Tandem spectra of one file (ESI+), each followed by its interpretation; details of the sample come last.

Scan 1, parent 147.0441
64.9270 [0.150]
65.0383 [0.172] [C5H5+ (C4H2O2 lost)]
79.0538 [0.047]
91.0539 [1.000] [C7H7+ (C2O2 lost)]
119.0489 [0.242] [C8H7O+ (CO lost)]
123.9646 [0.040]
-> The ion is C9H7O2+. Confidence 1.00. Retention 4.1 min.

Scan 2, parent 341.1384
107.0491 [0.044] [C7H7O+]
129.0693 [0.068] [C10H9+]
131.0487 [0.043] [C9H7O+]
133.0646 [0.080] [C9H9O+]
137.0595 [1.000] [C8H9O2+]
147.0441 [0.051] [C9H7O2+]
157.0642 [0.046] [C11H9O+]
159.0797 [0.050] [C11H11O+]
161.0595 [0.071] [C10H9O2+]
174.0674 [0.040]
175.0754 [0.216] [C11H11O2+]
187.0752 [0.229] [C12H11O2+]
189.0914 [0.078] [C12H13O2+]
199.0757 [0.054] [C13H11O2+]
203.0859 [0.046] [C16H11+]
217.0861 [0.047] [C13H13O3+]
219.0807 [0.099] [C16H11O+]
231.0804 [0.058] [C17H11O+]
236.0789 [0.061]
247.0763 [0.049]
249.0919 [0.042]
251.1072 [0.178]
263.1065 [0.076] [C18H15O2+ (C2H6O3 lost)]
264.0738 [0.096]
291.1026 [0.061]
296.1044 [0.047]
-> The ion is C20H21O5+. Confidence 1.00. Retention 4.1 min.

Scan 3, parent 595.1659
295.0601 [0.503] [C17H11O5+]
299.0559 [0.233]
307.0595 [0.310] [C18H11O5+]
325.0705 [1.000] [C18H13O6+]
329.0654 [0.778]
337.0706 [0.644] [C19H13O6+]
349.0705 [0.370]
351.0880 [0.099]
353.0647 [0.278]
355.0807 [0.274] [C19H15O7+]
359.0782 [0.106]
361.0690 [0.168]
367.0804 [0.111]
375.0864 [0.139]
379.0808 [0.740]
383.0766 [0.233]
391.0810 [0.348]
395.0757 [0.172]
403.0811 [0.312]
409.0925 [0.309]
413.0863 [0.440]
421.0922 [0.246]
427.1022 [0.129] [C22H19O9+]
431.0976 [0.458]
439.1033 [0.185]
449.1082 [0.312]
457.1118 [0.164] [C23H21O10+]
463.1035 [0.083]
-> Tentative: Vicenin 2 (C27H30O15, [M+H]+), O=c1cc(-c2ccc(O)cc2)oc2c(C3OC(CO)C(O)C(O)C3O)c(O)c(C3OC(CO)C(O)C(O)C3O)c(O)c12, or a close isomer. Retention 4.1 min.

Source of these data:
Organism or sample type: Piper nigrum
Method: Orbitrap ID-X, LC-MS/MS
Title: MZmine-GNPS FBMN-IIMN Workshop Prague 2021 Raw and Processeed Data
